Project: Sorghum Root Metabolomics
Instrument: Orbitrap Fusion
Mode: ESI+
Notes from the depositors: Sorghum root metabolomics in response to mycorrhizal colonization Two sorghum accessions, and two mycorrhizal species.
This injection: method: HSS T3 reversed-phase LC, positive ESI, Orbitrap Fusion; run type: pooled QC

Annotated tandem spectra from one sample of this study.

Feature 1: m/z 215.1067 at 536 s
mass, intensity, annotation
105.069, 0.13, C8H9+
117.069, 0.15, C9H9+ loss of C5H6O2
119.085, 0.23, C9H11+ loss of C5H4O2
129.069, 0.14, C10H9+ loss of C4H6O2
131.085, 0.12, C10H11+ loss of C4H4O2
143.086, 0.13, C11H11+ loss of C3H4O2
144.092, 0.16, C11H12+•
145.064, 0.19, C10H9O+ loss of C4H6O
145.101, 1.00, C11H13+ loss of C3H2O2
154.077, 0.16, C12H10+•
159.116, 0.19, C12H15+ loss of C2O2
169.101, 0.23, C13H13+ loss of CH2O2
172.088, 0.30, C12H12O+•
187.112, 0.17, C13H15O+ loss of CO
ID: The ion is C14H15O2+.

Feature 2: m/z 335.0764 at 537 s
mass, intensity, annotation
146.037, 0.10, 
161.006, 0.08, 
161.059, 1.00, C10H9O2+
167.048, 0.09, C12H7O+
195.044, 0.11, C13H7O2+
199.075, 0.44, C13H11O2+
211.039, 0.10, 
215.069, 0.08, C13H11O3+
217.085, 0.12, C13H13O3+
223.039, 0.17, 
227.070, 0.62, C14H11O3+
239.033, 0.17, 
243.065, 0.25, C14H11O4+ loss of C2H4O4
271.060, 0.33, 
ID: C16H15O8+; most likely C16H14O8 as [M+H]+. No structure assigned.

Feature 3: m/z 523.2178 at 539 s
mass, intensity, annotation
93.033, 0.08, C6H5O+
106.041, 0.05, 
121.065, 0.13, C8H9O+
125.059, 0.09, C7H9O2+
149.059, 0.53, C9H9O2+
151.075, 0.06, C9H11O2+
153.091, 0.20, C9H13O2+
167.070, 0.04, C9H11O3+
177.054, 0.65, C10H9O3+
181.086, 0.51, C10H13O3+
209.081, 1.00, C11H13O4+
ID: Best ion formula, uncertain: C26H35O11+.

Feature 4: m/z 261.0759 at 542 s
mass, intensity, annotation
105.070, 0.05, C8H9+
135.043, 0.26, C8H7O2+
151.060, 0.03, 
153.018, 1.00, C7H5O4+
160.076, 0.05, 
160.962, 0.04, 
ID: C14H13O5+; most likely C14H12O5 as [M+H]+. No structure assigned.
Structure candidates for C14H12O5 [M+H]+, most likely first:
(4-methoxyphenyl)-(2,3,4-trihydroxyphenyl)methanone, COc1ccc(C(=O)c2ccc(O)c(O)c2O)cc1 (0.13)
(4-methoxyphenyl)-(2,4,6-trihydroxyphenyl)methanone, COc1ccc(C(=O)c2c(O)cc(O)cc2O)cc1 (0.07)
(3-methoxyphenyl)-(2,4,6-trihydroxyphenyl)methanone, COc1cccc(C(=O)c2c(O)cc(O)cc2O)c1 (0.05)
not listed (0.75)

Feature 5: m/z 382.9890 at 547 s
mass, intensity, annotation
91.054, 0.02, 
96.966, 0.01, 
242.057, 0.02, 
245.026, 0.02, 
270.052, 0.24, C15H10O5+•
273.021, 0.24, C14H9O4S+
285.020, 0.04, C15H9O4S+ loss of H2O4S
301.016, 0.43, C15H9O5S+ loss of H2O3S
302.024, 0.09, 
302.991, 0.02, 
303.032, 1.00, C15H11O5S+ loss of SO3
303.073, 0.03, 
324.097, 0.01, 
ID: C15H11O8S2+; most likely C15H10O8S2 as [M+H]+. No structure assigned.

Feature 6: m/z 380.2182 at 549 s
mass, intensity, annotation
86.096, 0.21, C5H12N+
101.070, 0.22, C4H9N2O+
103.855, 0.01, 
120.080, 0.22, C8H10N+
126.090, 0.02, 
126.128, 0.01, 
142.123, 0.09, C8H16NO+
143.118, 0.08, C7H15N2O+
166.086, 0.03, 
169.133, 0.02, 
176.107, 0.06, C11H14NO+
177.101, 0.03, 
187.144, 1.00, C9H19N2O2+
221.129, 0.19, 
ID: C19H30N3O5+; most likely C19H29N3O5 as [M+H]+. No structure assigned.
Structure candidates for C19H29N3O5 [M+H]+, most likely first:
Thr-Ile-Phe, CCC(C)C(NC(=O)C(N)C(C)O)C(=O)NC(Cc1ccccc1)C(=O)O (0.44)
Thr-Leu-Phe, CC(C)CC(NC(=O)C(N)C(C)O)C(=O)NC(Cc1ccccc1)C(=O)O (0.07)
not listed (0.49)

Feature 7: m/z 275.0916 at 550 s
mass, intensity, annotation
103.054, 0.03, 
111.043, 0.04, 
127.039, 0.03, 
131.048, 0.04, C9H7O+
139.039, 1.00, C7H7O3+
149.059, 0.23, C9H9O2+
149.071, 0.03, 
163.075, 0.06, C10H11O2+
ID: C15H15O5+; most likely C15H14O5 as [M+H]+. No structure assigned.
Structure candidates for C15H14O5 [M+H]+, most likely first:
Luteoliflavan, Oc1cc(O)c2c(c1)OC(c1ccc(O)c(O)c1)CC2 (0.13)
Afzelechin, Oc1ccc(C2Oc3cc(O)cc(O)c3CC2O)cc1 (0.03)
not listed (0.84)

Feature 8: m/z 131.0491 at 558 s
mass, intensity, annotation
91.054, 0.23, 
95.049, 0.44, 
103.054, 1.00, C8H7+ loss of CO
105.044, 0.11, 
116.061, 0.08, 
125.961, 0.05, 
ID: The ion is C9H7O+.

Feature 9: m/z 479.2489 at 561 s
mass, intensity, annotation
81.070, 0.13, C6H9+
95.085, 0.21, C7H11+
99.080, 0.05, C6H11O+
109.101, 0.09, C8H13+
119.085, 0.05, C9H11+
121.028, 1.00, C7H5O2+
133.101, 0.09, C10H13+
147.116, 0.07, C11H15+
151.148, 0.17, C11H19+
175.148, 0.45, C13H19+
193.122, 0.05, C12H17O2+
193.158, 0.49, C13H21O+
211.170, 0.06, 
285.206, 0.22, 
ID: The ion is C22H39O11+. This ion alone may not settle the call.

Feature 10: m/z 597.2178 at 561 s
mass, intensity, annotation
121.028, 0.09, C7H5O2+
121.064, 0.12, C8H9O+
131.049, 0.07, C9H7O+
149.059, 0.70, C9H9O2+
163.075, 0.10, C10H11O2+
167.070, 0.19, C9H11O3+
177.055, 0.20, C10H9O3+
181.049, 0.20, C9H9O4+
181.086, 1.00, C10H13O3+
191.070, 0.77, C11H11O3+
193.086, 0.15, C11H13O3+
209.081, 0.67, C11H13O4+
233.081, 0.19, 
275.201, 0.20, 
ID: The ion is C28H37O14+.

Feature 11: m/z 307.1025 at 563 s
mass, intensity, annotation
81.033, 0.20, C5H5O+
85.028, 0.65, C4H5O2+
97.028, 0.27, C5H5O2+
99.044, 0.52, C5H7O2+
103.038, 0.92, C4H7O3+
109.028, 0.22, C6H5O2+
119.085, 0.05, C9H11+
127.039, 1.00, C6H7O3+
145.048, 0.09, C6H9O4+
147.857, 0.05, 
292.073, 0.08, 
ID: The ion is C12H19O9+.

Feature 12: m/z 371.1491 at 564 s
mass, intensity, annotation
107.049, 0.12, C7H7O+
159.080, 0.09, C11H11O+
161.060, 0.10, C10H9O2+
167.070, 1.00, C9H11O3+
175.075, 0.28, C11H11O2+
187.075, 0.27, C12H11O2+
199.075, 0.12, C13H11O2+
221.096, 0.09, C16H13O+
233.096, 0.08, C17H13O+
249.091, 0.15, C17H13O2+
261.091, 0.11, C18H13O2+
277.086, 0.07, C18H13O3+ loss of C3H10O3
281.117, 0.23, C18H17O3+ loss of C3H6O3
289.086, 0.08, C19H13O3+ loss of C2H10O3
ID: Best ion formula, uncertain: C21H23O6+.

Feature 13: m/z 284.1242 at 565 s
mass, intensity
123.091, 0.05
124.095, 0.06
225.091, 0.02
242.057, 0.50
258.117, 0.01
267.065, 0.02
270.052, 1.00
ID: Unassigned.

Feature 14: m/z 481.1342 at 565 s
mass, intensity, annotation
85.028, 0.02, 
97.029, 0.01, 
151.039, 0.16, C8H7O3+
152.042, 0.07, 
153.018, 1.00, C7H5O4+
153.043, 0.05, 
153.056, 0.01, 
179.034, 0.02, 
217.050, 0.01, 
277.071, 0.01, 
301.072, 0.21, 
396.364, 0.01, 
423.253, 0.01, 
ID: The ion is C22H25O12+.

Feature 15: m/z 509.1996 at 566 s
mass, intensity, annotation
110.902, 0.03, 
151.039, 0.19, C8H7O3+
202.093, 0.03, 
203.053, 0.05, 
261.110, 0.05, 
273.818, 0.03, 
274.118, 0.12, 
285.145, 0.09, C16H22NaO3+
329.136, 0.42, 
347.147, 1.00, C19H23O6+
436.171, 0.29, C22H28O9+•
509.199, 0.19, precursor
ID: C23H34NaO11+; most likely C23H34O11 as [M+Na]+. No structure assigned.

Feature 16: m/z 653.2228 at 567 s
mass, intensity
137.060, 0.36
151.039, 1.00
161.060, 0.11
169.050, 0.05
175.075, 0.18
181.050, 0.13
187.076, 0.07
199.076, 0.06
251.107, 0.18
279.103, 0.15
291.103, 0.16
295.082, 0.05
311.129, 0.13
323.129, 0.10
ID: No annotation.

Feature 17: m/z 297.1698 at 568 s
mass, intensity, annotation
81.033, 0.10, C5H5O+
81.069, 0.14, C6H9+
83.049, 0.10, C5H7O+
85.028, 0.09, C4H5O2+
91.054, 0.11, C7H7+
93.070, 0.22, C7H9+
95.049, 0.35, C6H7O+
95.085, 0.11, C7H11+
107.049, 0.11, C7H7O+
109.065, 0.34, C7H9O+
137.060, 0.43, C8H9O2+
137.096, 0.21, C9H13O+
149.060, 0.11, C9H9O2+
155.070, 1.00, C8H11O3+
ID: The ion is C16H25O5+.

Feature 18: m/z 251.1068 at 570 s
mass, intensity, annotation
84.044, 0.05, 
129.069, 0.05, C10H9+
173.096, 0.06, 
189.071, 0.07, 
190.077, 0.36, C15H10+•
191.085, 1.00, C15H11+ loss of C2H4O2
207.080, 0.06, C15H11O+ loss of C2H4O
208.088, 0.13, C15H12O+•
218.072, 0.28, C16H10O+•
219.080, 0.73, C16H11O+ loss of CH4O
220.089, 0.16, 
235.075, 0.11, C16H11O2+ loss of CH4
236.083, 0.22, C16H12O2+•
251.106, 0.44, precursor
ID: The ion is C17H15O2+.

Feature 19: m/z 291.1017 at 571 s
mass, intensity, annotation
202.078, 0.16, C16H10+•
203.085, 0.44, C16H11+ loss of C3H4O3
219.080, 0.11, C16H11O+ loss of C3H4O2
220.088, 0.18, C16H12O+•
231.080, 1.00, C17H11O+ loss of C2H4O2
232.088, 0.23, C17H12O+•
247.077, 0.12, 
248.083, 0.77, C17H12O2+•
259.076, 0.67, 
260.083, 0.53, C18H12O2+•
263.107, 0.20, 
275.070, 0.16, C18H11O3+ loss of CH4
276.078, 0.66, 
291.102, 0.34, precursor
ID: The ion is C19H15O3+.

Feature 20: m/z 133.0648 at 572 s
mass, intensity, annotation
91.054, 0.32, C7H7+ loss of C2H2O
93.069, 0.06, 
95.049, 0.12, C6H7O+ loss of C3H2
103.054, 0.15, C8H7+ loss of CH2O
105.044, 0.03, 
105.069, 1.00, C8H9+ loss of CO
107.086, 0.03, 
115.054, 0.20, C9H7+ loss of H2O
116.062, 0.03, 
117.069, 0.32, 
118.077, 0.16, 
131.085, 0.10, 
133.064, 0.09, precursor
ID: The ion is C9H9O+.

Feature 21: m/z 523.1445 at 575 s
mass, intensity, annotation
127.038, 0.05, C6H7O3+
139.039, 1.00, C7H7O3+
149.059, 0.56, C9H9O2+
151.039, 0.14, C8H7O3+
162.088, 0.03, 
257.081, 0.20, C15H13O4+
269.080, 0.09, C16H13O4+
275.091, 0.32, C15H15O5+
281.099, 0.04, 
289.053, 0.07, 
417.187, 0.06, 
461.177, 0.06, 
ID: C24H27O13+; most likely C24H26O13 as [M+H]+. No structure assigned. Likely class: Flavonoids.
Structure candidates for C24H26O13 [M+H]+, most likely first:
O=C(O)CC(=O)OCC1OC(Oc2cc(O)c3c(c2)OC(c2ccc(O)cc2)C(O)C3)C(O)C(O)C1O (in silico) (0.13)
O=C(O)CC(=O)OCC1OC(OC2Cc3c(O)cc(O)cc3OC2c2ccc(O)cc2)C(O)C(O)C1O (in silico) (0.04)
not listed (0.83)

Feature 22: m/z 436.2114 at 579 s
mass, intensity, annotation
112.039, 0.14, C5H6NO2+
116.016, 0.21, C4H6NOS+
130.049, 0.63, C5H8NO3+
143.089, 0.22, C8H15S+
144.011, 0.27, C5H6NO2S+
159.083, 0.24, C8H15OS+
161.099, 0.45, C8H17OS+
162.022, 1.00, C5H8NO3S+
169.104, 0.21, C10H17S+
177.033, 0.14, 
186.131, 0.20, C10H20NS+
187.115, 0.26, C10H19OS+
272.132, 0.33, 
361.180, 0.11, 
ID: C18H34N3O7S+; most likely C18H33N3O7S as [M+H]+. No structure assigned. Likely class: Carboxylic acids and derivatives.

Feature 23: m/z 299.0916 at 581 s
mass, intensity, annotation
256.073, 0.20, C15H12O4+•
269.044, 0.01, 
281.226, 0.01, 
284.068, 1.00, C16H12O5+•
299.091, 0.55, precursor
ID: The ion is C17H15O5+.

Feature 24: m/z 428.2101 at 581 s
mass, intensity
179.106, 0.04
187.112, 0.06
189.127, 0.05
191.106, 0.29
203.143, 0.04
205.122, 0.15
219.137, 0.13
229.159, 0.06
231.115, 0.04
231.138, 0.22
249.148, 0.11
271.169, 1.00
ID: No confident match or formula.

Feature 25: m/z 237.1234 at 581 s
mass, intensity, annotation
91.054, 0.06, C7H7+
93.070, 0.07, C7H9+
107.085, 0.06, C8H11+
119.085, 0.05, C9H11+
120.080, 1.00, C8H10N+
131.085, 0.05, C10H11+
147.117, 0.06, C11H15+ loss of CH2N2O3
166.087, 0.07, 
195.116, 0.06, 
217.879, 0.05, 
ID: C12H17N2O3+; most likely C12H16N2O3 as [M+H]+. No structure assigned.

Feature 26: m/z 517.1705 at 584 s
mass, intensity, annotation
135.116, 0.08, C10H15+
137.059, 0.11, C8H9O2+
175.038, 0.13, C10H7O3+
177.054, 0.09, C10H9O3+
201.054, 1.00, C12H9O3+
269.081, 0.67, C16H13O4+
277.086, 0.07, 
293.081, 0.09, C18H13O4+
305.081, 0.20, 
307.096, 0.12, C19H15O4+
325.107, 0.15, 
337.107, 0.17, 
355.115, 0.07, 
499.158, 0.07, C26H27O10+ loss of H2O
ID: The ion is C26H29O11+.

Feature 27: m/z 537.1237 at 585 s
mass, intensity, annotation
137.059, 0.08, C8H9O2+
153.018, 0.32, C7H5O4+
163.038, 0.12, C9H7O3+
171.028, 0.27, C7H7O5+
175.075, 0.03, 
179.033, 0.05, C9H7O4+
187.076, 0.03, 
251.107, 0.04, 
279.102, 0.02, 
289.033, 0.03, 
289.070, 1.00, C15H13O6+
289.109, 0.02, 
309.113, 0.02, 
311.128, 0.02, 
ID: The ion is C24H25O14+. Likely class: Flavonoids.

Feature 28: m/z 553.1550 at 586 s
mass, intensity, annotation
127.039, 0.06, C6H7O3+
135.081, 0.03, 
137.060, 0.05, C8H9O2+
147.044, 0.28, C9H7O2+
149.096, 0.06, C10H13O+
153.054, 1.00, C8H9O3+
165.054, 0.26, C9H9O3+
191.144, 0.04, 
228.181, 0.04, 
237.168, 0.03, 
287.092, 0.15, 
340.317, 0.04, 
399.856, 0.03, 
489.988, 0.03, 
ID: C25H29O14+; most likely C25H28O14 as [M+H]+. No structure assigned.

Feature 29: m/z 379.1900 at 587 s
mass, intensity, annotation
84.044, 0.13, C4H6NO+
87.026, 0.10, C4H7S+
88.039, 0.08, C3H6NO2+
111.117, 0.14, C8H15+
130.049, 0.10, C5H8NO3+
143.089, 0.09, C8H15S+
161.099, 1.00, C8H17OS+
171.076, 0.06, C7H11N2O3+
186.131, 0.04, 
215.111, 0.08, 
217.082, 0.05, C8H13N2O5+
232.137, 0.04, 
233.120, 0.09, C11H21O3S+
249.054, 0.07, 
ID: C16H31N2O6S+; most likely C16H30N2O6S as [M+H]+. No structure assigned. Likely class: Carboxylic acids and derivatives.

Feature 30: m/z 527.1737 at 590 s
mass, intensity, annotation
169.047, 0.04, C6H10NaO4+
192.039, 0.11, C8H9NaO4+•
213.073, 0.13, C8H14NaO5+
255.065, 0.23, 
281.081, 0.19, 
341.121, 0.05, 
357.116, 0.39, C16H21O9+
383.092, 0.04, C15H20NaO10+
384.100, 0.10, 
397.110, 0.05, C18H21O10+
467.153, 0.11, C22H27O11+ loss of H5NaO2
496.155, 0.08, C21H29NaO12+•
497.163, 0.07, 
527.173, 1.00, precursor
ID: C22H32NaO13+; most likely C22H32O13 as [M+Na]+. No structure assigned.

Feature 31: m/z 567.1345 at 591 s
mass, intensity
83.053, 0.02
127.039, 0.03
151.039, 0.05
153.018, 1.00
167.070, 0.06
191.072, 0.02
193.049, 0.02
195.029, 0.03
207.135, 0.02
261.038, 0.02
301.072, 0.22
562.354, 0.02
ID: No annotation.

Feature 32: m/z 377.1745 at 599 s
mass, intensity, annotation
84.044, 0.09, C4H6NO+
96.896, 0.06, 
122.027, 0.38, C3H8NO2S+
127.111, 0.22, C8H15O+
139.039, 0.07, C7H7O3+
159.083, 1.00, C8H15OS+
188.038, 0.10, C7H10NO3S+
ID: C16H29N2O6S+; most likely C16H28N2O6S as [M+H]+. No structure assigned. Likely class: Carboxylic acids and derivatives.

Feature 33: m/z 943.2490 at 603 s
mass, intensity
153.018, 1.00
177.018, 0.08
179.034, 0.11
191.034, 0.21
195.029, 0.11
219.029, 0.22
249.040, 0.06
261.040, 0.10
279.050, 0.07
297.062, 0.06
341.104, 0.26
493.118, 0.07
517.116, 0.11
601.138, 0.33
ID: No confident match or formula.
